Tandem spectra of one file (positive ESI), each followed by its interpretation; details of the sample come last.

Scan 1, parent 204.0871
strong (>30%): 126.055 [C6H8NO2+ (C2H6O3 lost)] 138.055 [C7H8NO2+ (CH6O3 lost)] 144.066 [C6H10NO3+ (C2H4O2 lost)]
medium (5-30%): 84.045 [C4H6NO+ (C4H8O4 lost)] 96.044 [C5H6NO+ (C3H8O4 lost)] 97.029 [C5H5O2+ (C3H9NO3 lost)] 98.060 [C5H8NO+ (C3H6O4 lost)] 127.039 [C6H7O3+ (C2H7NO2 lost)] 168.066 [C8H10NO3+ (2 H2O lost)] 186.076 [C8H12NO4+ (H2O lost)] 204.086 [C8H14NO5+ (precursor)]
weak (<5%): 81.034 99.044 109.029 [C6H5O2+ (C2H9NO3 lost)]
Composition C8H14NO5+; not identified further. Likely class: Organooxygen compounds. May be an in-source fragment. Elutes at 47 s.

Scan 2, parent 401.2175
strong (>30%): 101.060 [C5H9O2+] 111.044 [C6H7O2+] 129.055 [C6H9O3+] 147.065 [C6H11O4+] 183.102 [C10H15O3+] 201.112 [C10H17O4+]
medium (5-30%): 83.049 [C5H7O+]
weak (<5%): 255.159 [C14H23O4+ (C6H10O4 lost)] 329.160 355.191
Composition C20H33O8+; not identified further. Likely class: Carboxylic acids and derivatives. Elutes at 15 s.

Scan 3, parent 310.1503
strong (>30%): 87.044 [C4H7O2+] 116.071 [C5H10NO2+ (C7H14O6 lost)] 124.112 [C8H14N+ (C4H10O8 lost)] 130.086 [C6H12NO2+ (C6H12O6 lost)] 164.093 278.124 [C11H20NO7+ (CH4O lost)] 292.140 [C12H22NO7+ (H2O lost)]
medium (5-30%): 84.045 [C4H6NO+] 85.029 [C4H5O2+] 98.060 [C5H8NO+] 127.039 [C6H7O3+ (C6H17NO5 lost)] 158.081 [C7H12NO3+ (C5H12O5 lost)] 260.113 [C11H18NO6+ (CH6O2 lost)] 274.130 [C12H20NO6+ (2 H2O lost)]
Composition C12H24NO8+; not identified further. Elutes at 45 s.

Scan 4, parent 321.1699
strong (>30%): 133.101 [C10H13+ (C8H12O5 lost)] 145.101 [C11H13+ (C7H12O5 lost)] 159.117 [C12H15+ (C6H10O5 lost)] 201.128 [C14H17O+ (C4H8O4 lost)] 215.107 [C14H15O2+ (C4H10O3 lost)] 229.123 [C15H17O2+ (C3H8O3 lost)] 257.118 [C16H17O3+ (C2H8O2 lost)] 257.154 [C17H21O2+ (CH2O2 + H2O lost)] 275.129 [C16H19O4+ (C2H6O lost)] 275.164 [C17H23O3+ (CH2O2 lost)] 285.149 [C18H21O3+ (2 H2O lost)] 303.124 303.160 [C18H23O4+ (H2O lost)] 321.171 [C18H25O5+ (precursor)]
Ion C18H25O5+, likely [M+H]+ of C18H24O5; structure open. Elutes at 10 s.

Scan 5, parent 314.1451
strong (>30%): 85.029 [C4H5O2+] 97.029 [C5H5O2+] 115.039 [C5H7O3+ (C6H17NO6 lost)] 133.050 [C5H9O4+ (C6H15NO5 lost)]
medium (5-30%): 87.044 [C4H7O2+] 99.044 [C5H7O2+] 103.039 [C4H7O3+] 127.039 [C6H7O3+ (C5H17NO6 lost)] 139.039 [C7H7O3+ (C4H17NO6 lost)] 169.050 [C8H9O4+ (C3H15NO5 lost)] 211.060 [C10H11O5+ (CH13NO4 lost)] 229.071 [C10H13O6+ (CH11NO3 lost)] 247.082 [C10H15O7+ (CH9NO2 lost)] 265.092 [C10H17O8+ (CH7NO lost)]
Ion C11H24NO9+, likely [M+NH4]+ of C11H20O9; structure open. Likely class: Organooxygen compounds. Elutes at 49 s.

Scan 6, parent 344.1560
strong (>30%): 85.029 [C4H5O2+] 87.044 [C4H7O2+] 97.029 [C5H5O2+] 115.039 [C5H7O3+] 127.039 [C6H7O3+] 133.050 [C5H9O4+] 145.050 [C6H9O4+ (C6H17NO6 lost)] 163.060 [C6H11O5+ (C6H15NO5 lost)]
medium (5-30%): 91.039 [C3H7O3+] 99.044 [C5H7O2+] 103.039 [C4H7O3+] 109.029 [C6H5O2+] 241.071 [C11H13O6+ (CH13NO4 lost)] 344.152 [C12H26NO10+ (precursor)]
Ion C12H26NO10+, likely [M+NH4]+ of C12H22O10; structure open. Likely class: Organooxygen compounds. Elutes at 46 s.

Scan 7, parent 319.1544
strong (>30%): 107.086 [C8H11+] 145.101 [C11H13+ (C7H10O5 lost)] 157.101 [C12H13+ (C6H10O5 lost)] 159.117 [C12H15+ (C6H8O5 lost)] 171.117 [C13H15+ (C5H8O5 lost)] 199.112 [C14H15O+ (C4H8O4 lost)] 227.142 [C16H19O+ (C2H4O4 lost)] 255.138 [C17H19O2+ (CH2O2 + H2O lost)] 259.132 273.113 [C16H17O4+ (C2H6O lost)] 273.149 [C17H21O3+ (CH2O2 lost)] 301.144 [C18H21O4+ (H2O lost)] 301.180 319.155 [C18H23O5+ (precursor)]
Composition C18H23O5+; not identified further. Elutes at 24 s.

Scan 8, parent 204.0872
strong (>30%): 84.045 [C4H6NO+ (C4H8O4 lost)] 126.055 [C6H8NO2+ (C2H6O3 lost)] 138.055 [C7H8NO2+ (CH6O3 lost)] 144.066 [C6H10NO3+ (C2H4O2 lost)]
medium (5-30%): 96.044 [C5H6NO+ (C3H8O4 lost)] 97.029 [C5H5O2+ (C3H9NO3 lost)] 98.060 [C5H8NO+ (C3H6O4 lost)] 99.044 [C5H7O2+ (C3H7NO3 lost)] 127.039 [C6H7O3+ (C2H7NO2 lost)] 168.066 [C8H10NO3+ (2 H2O lost)] 186.076 [C8H12NO4+ (H2O lost)] 204.086 [C8H14NO5+ (precursor)]
weak (<5%): 109.029 [C6H5O2+ (C2H9NO3 lost)] 114.055
Composition C8H14NO5+; not identified further. Elutes at 39 s.

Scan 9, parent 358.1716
strong (>30%): 85.029 [C4H5O2+] 87.044 [C4H7O2+] 97.029 [C5H5O2+] 99.044 [C5H7O2+] 127.039 [C6H7O3+] 145.050 [C6H9O4+] 358.171 [C13H28NO10+ (precursor)]
medium (5-30%): 75.044 [C3H7O2+] 111.044 [C6H7O2+] 115.039 [C5H7O3+] 129.055 [C6H9O3+] 133.050 [C5H9O4+] 159.065 [C7H11O4+ (C6H17NO6 lost)] 177.076 [C7H13O5+ (C6H15NO5 lost)]
Ion C13H28NO10+, likely [M+NH4]+ of C13H24O10; structure open. Likely class: Organooxygen compounds. Elutes at 40 s.

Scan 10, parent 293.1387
strong (>30%): 119.086 [C9H11+ (C7H10O5 lost)] 145.101 [C11H13+ (C5H8O5 lost)] 159.117 [C12H15+ (C4H6O5 lost)] 173.096 [C12H13O+ (C4H8O4 lost)] 173.133 187.112 201.127 215.108 [C14H15O2+ (C2H6O3 lost)] 229.122 [C15H17O2+ (CH2O2 + H2O lost)] 233.117 [C14H17O3+ (C2H4O2 lost)] 247.133 [C15H19O3+ (CH2O2 lost)] 275.129 [C16H19O4+ (H2O lost)] 275.165 293.142
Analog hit: parthenolide | C=C1C(=O)OC2C1CCC(C)=CCCC1(C)OC21 | [M+H]+ | delta +43.9898 | +CO2. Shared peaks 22, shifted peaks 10. So [M+H]+ of C16H20O5. The link is tentative. Elutes at 22 s.

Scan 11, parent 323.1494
strong (>30%): 119.086 [C9H11+] 133.101 [C10H13+ (C7H10O6 lost)] 145.102 [C11H13+ (C6H10O6 lost)] 157.102 [C12H13+ (C5H10O6 lost)] 171.117 [C13H15+ (C4H8O6 lost)] 189.127 [C13H17O+ (C4H6O5 lost)] 199.112 [C14H15O+ (C3H8O5 lost)] 203.106 [C13H15O2+ (C4H8O4 lost)] 217.123 [C14H17O2+ (C3H6O4 lost)] 245.118 [C15H17O3+ (C2H6O3 lost)] 259.133 [C16H19O3+ (CH2O2 + H2O lost)] 277.144 [C16H21O4+ (CH2O2 lost)] 305.139 [C17H21O5+ (H2O lost)] 323.150 [C17H23O6+ (precursor)]
Ion C17H23O6+, likely [M+H]+ of C17H22O6; structure open. Elutes at 15 s.

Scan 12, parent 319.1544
strong (>30%): 145.101 [C11H13+ (C7H10O5 lost)] 157.101 [C12H13+ (C6H10O5 lost)] 171.117 [C13H15+ (C5H8O5 lost)] 185.133 [C14H17+ (C4H6O5 lost)] 199.112 [C14H15O+ (C4H8O4 lost)] 213.128 [C15H17O+ (C3H6O4 lost)] 227.143 [C16H19O+ (C2H4O4 lost)] 245.154 [C16H21O2+ (C2H2O3 lost)] 255.139 [C17H19O2+ (CH2O2 + H2O lost)] 273.149 [C17H21O3+ (CH2O2 lost)] 301.108 301.144 [C18H21O4+ (H2O lost)] 301.180 319.156 [C18H23O5+ (precursor)]
Composition C18H23O5+; not identified further. Elutes at 11 s.

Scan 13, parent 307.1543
strong (>30%): 145.101 [C11H13+ (C6H10O5 lost)] 157.102 [C12H13+ (C5H10O5 lost)] 159.117 [C12H15+ (C5H8O5 lost)] 173.096 [C12H13O+ (C5H10O4 lost)] 187.112 [C13H15O+ (C4H8O4 lost)] 201.128 [C14H17O+ (C3H6O4 lost)] 215.107 [C14H15O2+ (C3H8O3 lost)] 229.122 [C15H17O2+ (C2H6O3 lost)] 243.138 [C16H19O2+ (CH2O2 + H2O lost)] 261.111 261.149 [C16H21O3+ (CH2O2 lost)] 289.145 [C17H21O4+ (H2O lost)] 289.180 307.155 [C17H23O5+ (precursor)]
Ion C17H23O5+, likely [M+H]+ of C17H22O5; structure open. Elutes at 11 s.

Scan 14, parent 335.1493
strong (>30%): 145.101 [C11H13+ (C7H10O6 lost)] 159.117 [C12H15+ (C6H8O6 lost)] 215.107 [C14H15O2+ (C4H8O4 lost)] 229.123 [C15H17O2+ (C3H6O4 lost)] 243.139 [C16H19O2+ (C2H4O4 lost)] 257.118 [C16H17O3+ (C2H6O3 lost)] 271.134 [C17H19O3+ (CH2O2 + H2O lost)] 271.166 289.144 [C17H21O4+ (CH2O2 lost)] 299.129 [C18H19O4+ (2 H2O lost)] 316.909 317.139 [C18H21O5+ (H2O lost)] 317.175 335.151 [C18H23O6+ (precursor)]
Ion C18H23O6+, likely [M+H]+ of C18H22O6; structure open. Elutes at 17 s.

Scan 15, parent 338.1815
strong (>30%): 112.051 130.087 [C6H12NO2+] 144.102 [C7H14NO2+ (C7H14O6 lost)] 160.097 [C7H14NO3+ (C7H14O5 lost)] 306.155 [C13H24NO7+ (CH4O lost)] 320.171 [C14H26NO7+ (H2O lost)]
medium (5-30%): 84.045 [C4H6NO+] 85.029 [C4H5O2+] 87.044 [C4H7O2+] 88.076 [C4H10NO+] 98.060 [C5H8NO+] 121.029 [C7H5O2+] 146.081 [C6H12NO3+ (C8H16O5 lost)] 288.145 [C13H22NO6+ (CH6O2 lost)]
Composition C14H28NO8+; not identified further. Likely class: Organooxygen compounds. Elutes at 40 s.

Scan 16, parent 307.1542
strong (>30%): 119.086 [C9H11+ (C8H12O5 lost)] 145.102 [C11H13+ (C6H10O5 lost)] 159.117 [C12H15+ (C5H8O5 lost)] 173.096 [C12H13O+ (C5H10O4 lost)] 187.112 [C13H15O+ (C4H8O4 lost)] 201.127 [C14H17O+ (C3H6O4 lost)] 215.107 [C14H15O2+ (C3H8O3 lost)] 229.122 [C15H17O2+ (C2H6O3 lost)] 243.138 [C16H19O2+ (CH2O2 + H2O lost)] 261.111 261.148 [C16H21O3+ (CH2O2 lost)] 289.144 [C17H21O4+ (H2O lost)] 289.180 307.156 [C17H23O5+ (precursor)]
Ion C17H23O5+, likely [M+H]+ of C17H22O5; structure open. Elutes at 23 s.

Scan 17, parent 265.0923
strong (>30%): 85.029 [C4H5O2+ (C6H12O6 lost)] 97.029 [C5H5O2+ (C5H12O6 lost)] 103.039 [C4H7O3+ (C6H10O5 lost)] 115.039 [C5H7O3+ (C5H10O5 lost)] 127.039 [C6H7O3+ (C4H10O5 lost)] 133.050 [C5H9O4+ (C5H8O4 lost)]
medium (5-30%): 99.044 [C5H7O2+ (C5H10O6 lost)] 139.039 [C7H7O3+ (C3H10O5 lost)] 151.039 [C8H7O3+ (C2H10O5 lost)] 157.050 [C7H9O4+ (C3H8O4 lost)] 169.050 [C8H9O4+ (C2H8O4 lost)] 211.061 [C10H11O5+ (3 H2O lost)] 229.071 [C10H13O6+ (2 H2O lost)] 247.144
Composition C10H17O8+; not identified further. Elutes at 49 s.

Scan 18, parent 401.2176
strong (>30%): 101.060 [C5H9O2+] 111.044 [C6H7O2+] 129.055 [C6H9O3+] 147.065 [C6H11O4+] 183.102 [C10H15O3+] 201.112 [C10H17O4+]
medium (5-30%): 83.049 [C5H7O+] 255.159 [C14H23O4+ (C6H10O4 lost)] 401.220 [C20H33O8+ (precursor)]
weak (<5%): 105.070 107.085 199.112 329.160 [C16H25O7+ (C4H8O lost)]
Composition C20H33O8+; not identified further. Likely class: Carboxylic acids and derivatives. Elutes at 22 s.

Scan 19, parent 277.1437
strong (>30%): 119.086 [C9H11+ (C7H10O4 lost)] 143.086 [C11H11+ (C5H10O4 lost)] 145.101 [C11H13+ (C5H8O4 lost)] 157.102 [C12H13+ (C4H8O4 lost)] 159.117 [C12H15+ (C4H6O4 lost)] 171.117 [C13H15+ (C3H6O4 lost)] 175.112 [C12H15O+ (C4H6O3 lost)] 189.091 [C12H13O2+ (C4H8O2 lost)] 213.127 [C15H17O+ (CH2O2 + H2O lost)] 217.122 [C14H17O2+ (C2H4O2 lost)] 231.102 231.138 [C15H19O2+ (CH2O2 lost)] 259.133 [C16H19O3+ (H2O lost)] 277.147 [C16H21O4+ (precursor)]
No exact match. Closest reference: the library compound, CC(C(=O)O)=C1CCC2(C)CCC(=O)C(C)C2C1=O ([M+H]+ 265.1434), shifted by +12.0000 (+C). 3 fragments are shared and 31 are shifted. Likely C16H20O4, observed as [M+H]+. The formula is firmer than the structure. Elutes at 26 s.

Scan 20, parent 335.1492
strong (>30%): 145.101 [C11H13+ (C7H10O6 lost)] 171.117 [C13H15+ (C5H8O6 lost)] 187.112 [C13H15O+ (C5H8O5 lost)] 201.128 [C14H17O+ (C4H6O5 lost)] 215.107 [C14H15O2+ (C4H8O4 lost)] 229.123 [C15H17O2+ (C3H6O4 lost)] 243.138 [C16H19O2+ (C2H4O4 lost)] 271.133 [C17H19O3+ (CH2O2 + H2O lost)] 271.169 289.144 [C17H21O4+ (CH2O2 lost)] 316.910 317.138 [C18H21O5+ (H2O lost)] 317.175 335.150 [C18H23O6+ (precursor)]
Ion C18H23O6+, likely [M+H]+ of C18H22O6; structure open. Elutes at 12 s.

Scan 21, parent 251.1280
strong (>30%): 107.086 [C8H11+ (C6H8O4 lost)] 119.086 [C9H11+ (C5H8O4 lost)] 133.101 [C10H13+ (C4H6O4 lost)] 145.101 [C11H13+ (C3H6O4 lost)] 159.117 [C12H15+ (C2H4O4 lost)] 163.112 [C11H15O+ (C3H4O3 lost)] 173.097 [C12H13O+ (C2H6O3 lost)] 177.091 [C11H13O2+ (C3H6O2 lost)] 187.112 [C13H15O+ (CH2O2 + H2O lost)] 191.106 [C12H15O2+ (C2H4O2 lost)] 205.122 [C13H17O2+ (CH2O2 lost)] 233.117 [C14H17O3+ (H2O lost)] 233.153 251.130 [C14H19O4+ (precursor)]
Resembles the [M+H]+ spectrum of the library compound (CC(C(=O)O)=C1CCC2(C)CCC(=O)C(C)C2C1=O, m/z 265.1434); the precursor differs by -CH2. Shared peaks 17, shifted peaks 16. Likely C14H18O4, observed as [M+H]+. The scaffold is a hypothesis. Elutes at 8 s.

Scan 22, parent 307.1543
strong (>30%): 145.101 [C11H13+ (C6H10O5 lost)] 159.117 [C12H15+ (C5H8O5 lost)] 173.096 [C12H13O+ (C5H10O4 lost)] 187.112 [C13H15O+ (C4H8O4 lost)] 201.128 [C14H17O+ (C3H6O4 lost)] 215.107 [C14H15O2+ (C3H8O3 lost)] 243.138 [C16H19O2+ (CH2O2 + H2O lost)] 247.133 [C15H19O3+ (C2H4O2 lost)] 261.111 261.148 271.133 [C17H19O3+ (2 H2O lost)] 289.144 [C17H21O4+ (H2O lost)] 289.180 307.156 [C17H23O5+ (precursor)]
Ion C17H23O5+, likely [M+H]+ of C17H22O5; structure open. Elutes at 16 s.

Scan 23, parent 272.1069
strong (>30%): 213.069 [C9H13N2O2S+ (C2H5NO lost)] 230.096 [C9H16N3O2S+ (C2H2O lost)] 272.107 [C11H18N3O3S+ (precursor)]
medium (5-30%): 109.076 [C6H9N2+ (C5H9NO3S lost)] 129.048 [C5H9N2S+ (C6H9NO3 lost)] 141.048 [C6H9N2S+ (C5H9NO3 lost)] 142.056 170.075 [C7H12N3S+ (C4H6O3 lost)] 181.043 [C8H9N2OS+ (C3H9NO2 lost)] 182.093 [C8H12N3O2+ (C3H6OS lost)] 192.077 [C9H10N3O2+ (C2H8OS lost)] 212.085 [C9H14N3OS+ (C2H4O2 lost)] 240.080 [C10H14N3O2S+ (CH4O lost)]
weak (<5%): 122.071 [C6H8N3+ (C5H10O3S lost)]
Ion C11H18N3O3S+, likely [M+H]+ of C11H17N3O3S; structure open. Likely class: Carboxylic acids and derivatives. Elutes at 41 s.
Possible structures for C11H17N3O3S [M+H]+ (probability): COC(=O)C(Cc1c(SC)ncn1C)NC(C)=O (in silico) (0.11); something else (0.89)

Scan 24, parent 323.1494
strong (>30%): 157.101 [C12H13+ (C5H10O6 lost)] 161.096 [C11H13O+ (C6H10O5 lost)] 171.117 [C13H15+ (C4H8O6 lost)] 173.097 [C12H13O+ (C5H10O5 lost)] 203.107 [C13H15O2+ (C4H8O4 lost)] 217.122 [C14H17O2+ (C3H6O4 lost)] 231.138 [C15H19O2+ (C2H4O4 lost)] 245.117 [C15H17O3+ (C2H6O3 lost)] 259.133 [C16H19O3+ (CH2O2 + H2O lost)] 277.144 [C16H21O4+ (CH2O2 lost)] 287.128 [C17H19O4+ (2 H2O lost)] 305.139 [C17H21O5+ (H2O lost)] 305.175 323.151 [C17H23O6+ (precursor)]
Ion C17H23O6+, likely [M+H]+ of C17H22O6; structure open. Elutes at 21 s.

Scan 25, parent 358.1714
strong (>30%): 85.029 [C4H5O2+] 87.044 [C4H7O2+] 97.029 [C5H5O2+] 127.039 [C6H7O3+] 145.050 [C6H9O4+] 358.170 [C13H28NO10+ (precursor)]
medium (5-30%): 75.044 [C3H7O2+] 99.044 [C5H7O2+] 111.044 [C6H7O2+] 115.039 [C5H7O3+] 129.055 [C6H9O3+] 133.050 [C5H9O4+] 163.060 [C6H11O5+ (C7H17NO5 lost)] 177.076 [C7H13O5+ (C6H15NO5 lost)]
Ion C13H28NO10+, likely [M+NH4]+ of C13H24O10; structure open. Likely class: Organooxygen compounds. Elutes at 49 s.

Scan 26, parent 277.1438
strong (>30%): 145.102 [C11H13+ (C5H8O4 lost)] 157.101 [C12H13+ (C4H8O4 lost)] 159.117 [C12H15+ (C4H6O4 lost)] 161.096 [C11H13O+ (C5H8O3 lost)] 171.117 [C13H15+ (C3H6O4 lost)] 175.112 [C12H15O+ (C4H6O3 lost)] 185.132 [C14H17+ (C2H4O4 lost)] 189.090 [C12H13O2+ (C4H8O2 lost)] 203.107 [C13H15O2+ (C3H6O2 lost)] 217.122 [C14H17O2+ (C2H4O2 lost)] 231.102 231.138 [C15H19O2+ (CH2O2 lost)] 259.133 [C16H19O3+ (H2O lost)] 277.147 [C16H21O4+ (precursor)]
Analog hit: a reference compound | CC(C(=O)O)=C1CCC2(C)CCC(=O)C(C)C2C1=O | [M+H]+ | delta +12.0000 | +C. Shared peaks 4, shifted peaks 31. So [M+H]+ of C16H20O4. The formula is firmer than the structure. Possibly an in-source product of scan 24. Elutes at 19 s.

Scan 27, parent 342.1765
strong (>30%): 83.049 [C5H7O+] 85.029 [C4H5O2+] 127.039 [C6H7O3+] 129.055 [C6H9O3+]
medium (5-30%): 75.044 [C3H7O2+] 87.044 [C4H7O2+] 97.029 [C5H5O2+] 99.044 [C5H7O2+] 111.044 [C6H7O2+] 113.060 [C6H9O2+] 115.039 [C5H7O3+] 145.050 [C6H9O4+ (C7H19NO5 lost)] 147.065 [C6H11O4+ (C7H17NO5 lost)] 163.061 [C6H11O5+ (C7H17NO4 lost)]
Ion C13H28NO9+, likely [M+NH4]+ of C13H24O9; structure open. Elutes at 50 s.

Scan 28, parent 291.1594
strong (>30%): 119.086 [C9H11+ (C8H12O4 lost)] 157.101 [C12H13+ (C5H10O4 lost)] 159.117 [C12H15+ (C5H8O4 lost)] 164.084 [C10H12O2+•] 171.117 [C13H15+ (C4H8O4 lost)] 185.097 [C13H13O+ (C4H10O3 lost)] 199.112 [C14H15O+ (C3H8O3 lost)] 203.107 [C13H15O2+ (C4H8O2 lost)] 217.123 [C14H17O2+ (C3H6O2 lost)] 245.117 [C15H17O3+ (C2H6O lost)] 245.154 [C16H21O2+ (CH2O2 lost)] 273.113 273.149 [C17H21O3+ (H2O lost)] 291.161 [C17H23O4+ (precursor)]
Composition C17H23O4+; not identified further. Elutes at 20 s.

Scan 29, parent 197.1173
strong (>30%): 107.086 [C8H11+ (C3H6O3 lost)] 133.101 [C10H13+ (CH2O2 + H2O lost)] 135.117 [C10H15+ (CH2O3 lost)] 179.107 [C11H15O2+ (H2O lost)] 197.117 [C11H17O3+ (precursor)]
medium (5-30%): 91.054 [C7H7+ (C4H10O3 lost)] 93.070 [C7H9+ (C4H8O3 lost)] 105.070 [C8H9+ (C3H8O3 lost)] 109.101 [C8H13+ (C3H4O3 lost)] 137.060 [C8H9O2+ (C3H8O lost)] 137.096 [C9H13O+ (C2H4O2 lost)] 151.076 [C9H11O2+ (C2H6O lost)] 151.112 [C10H15O+ (CH2O2 lost)] 161.096 [C11H13O+ (2 H2O lost)]
Tentative: Loliolide (C11H16O3, [M+H]+), CC1(C)CC(O)CC2(C)OC(=O)C=C12, or a close isomer. Belongs to Benzofurans. Elutes at 31 s.

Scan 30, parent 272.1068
strong (>30%): 230.096 [C9H16N3O2S+ (C2H2O lost)] 272.107 [C11H18N3O3S+ (precursor)]
medium (5-30%): 109.076 [C6H9N2+ (C5H9NO3S lost)] 129.048 [C5H9N2S+ (C6H9NO3 lost)] 141.048 [C6H9N2S+ (C5H9NO3 lost)] 142.056 170.075 [C7H12N3S+ (C4H6O3 lost)] 181.043 [C8H9N2OS+ (C3H9NO2 lost)] 182.093 [C8H12N3O2+ (C3H6OS lost)] 192.077 [C9H10N3O2+ (C2H8OS lost)] 212.085 [C9H14N3OS+ (C2H4O2 lost)] 213.069 [C9H13N2O2S+ (C2H5NO lost)] 240.081 [C10H14N3O2S+ (CH4O lost)]
weak (<5%): 135.044 [C8H7O2+ (C3H11N3OS lost)]
Ion C11H18N3O3S+, likely [M+H]+ of C11H17N3O3S; structure open. Likely class: Carboxylic acids and derivatives. Elutes at 51 s.
Possible structures for C11H17N3O3S [M+H]+ (probability): COC(=O)C(Cc1c(SC)ncn1C)NC(C)=O (in silico) (0.11); something else (0.89)

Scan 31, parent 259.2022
strong (>30%): 100.112 [C6H14N+ (C7H13NO3 lost)] 259.202 [C13H27N2O3+ (precursor)]
medium (5-30%): 111.044 [C6H7O2+ (C7H20N2O lost)] 117.139 [C6H17N2+ (C7H10O3 lost)] 209.165 [C12H21N2O+ (CH6O2 lost)] 210.149 [C12H20NO2+ (CH7NO lost)] 227.176 [C12H23N2O2+ (CH4O lost)]
weak (<5%): 83.086 115.076 129.055 241.137
Ion C13H27N2O3+, likely [M+H]+ of C13H26N2O3; structure open. Likely class: Fatty Acyls. Elutes at 45 s.
Possible structures for C13H26N2O3 [M+H]+ (probability): methyl 6-(6-aminohexylamino)-6-oxohexanoate, COC(=O)CCCCC(=O)NCCCCCCN (0.45); 7-(6-aminohexylamino)-7-oxoheptanoic acid, NCCCCCCNC(=O)CCCCCC(=O)O (0.18); something else (0.37)

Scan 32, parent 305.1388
strong (>30%): 119.086 [C9H11+ (C8H10O5 lost)] 129.018 [C5H5O4+ (C12H16O lost)] 143.086 [C11H11+ (C6H10O5 lost)] 145.102 [C11H13+ (C6H8O5 lost)] 159.117 [C12H15+ (C5H6O5 lost)] 171.117 [C13H15+ (C4H6O5 lost)] 185.081 [C9H13O4+ (C8H8O lost)] 199.112 [C14H15O+ (C3H6O4 lost)] 241.123 [C16H17O2+ (CH2O2 + H2O lost)] 259.134 [C16H19O3+ (CH2O2 lost)] 259.169 287.129 [C17H19O4+ (H2O lost)] 287.165 305.140 [C17H21O5+ (precursor)]
Composition C17H21O5+; not identified further. Elutes at 17 s.

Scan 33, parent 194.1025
strong (>30%): 85.029 [C4H5O2+ (C3H11NO3 lost)] 99.044 [C5H7O2+ (C2H9NO3 lost)] 127.039 [C6H7O3+ (CH9NO2 lost)] 129.055 [C6H9O3+ (CH7NO2 lost)]
medium (5-30%): 81.034 [C5H5O+ (C2H11NO4 lost)] 87.044 [C4H7O2+ (C3H9NO3 lost)] 88.022 97.029 [C5H5O2+ (C2H11NO3 lost)] 113.060 [C6H9O2+ (CH7NO3 lost)] 141.055 [C7H9O3+ (2 H2O + NH3 lost)] 145.050 [C6H9O4+ (CH7NO lost)] 159.065 [C7H11O4+ (H2O + NH3 lost)] 170.973 176.106
Ion C7H16NO5+, likely [M+NH4]+ of C7H12O5; structure open. Elutes at 52 s.

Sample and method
Source given for the study: environmental samples
Instrument: Q Exactive
Study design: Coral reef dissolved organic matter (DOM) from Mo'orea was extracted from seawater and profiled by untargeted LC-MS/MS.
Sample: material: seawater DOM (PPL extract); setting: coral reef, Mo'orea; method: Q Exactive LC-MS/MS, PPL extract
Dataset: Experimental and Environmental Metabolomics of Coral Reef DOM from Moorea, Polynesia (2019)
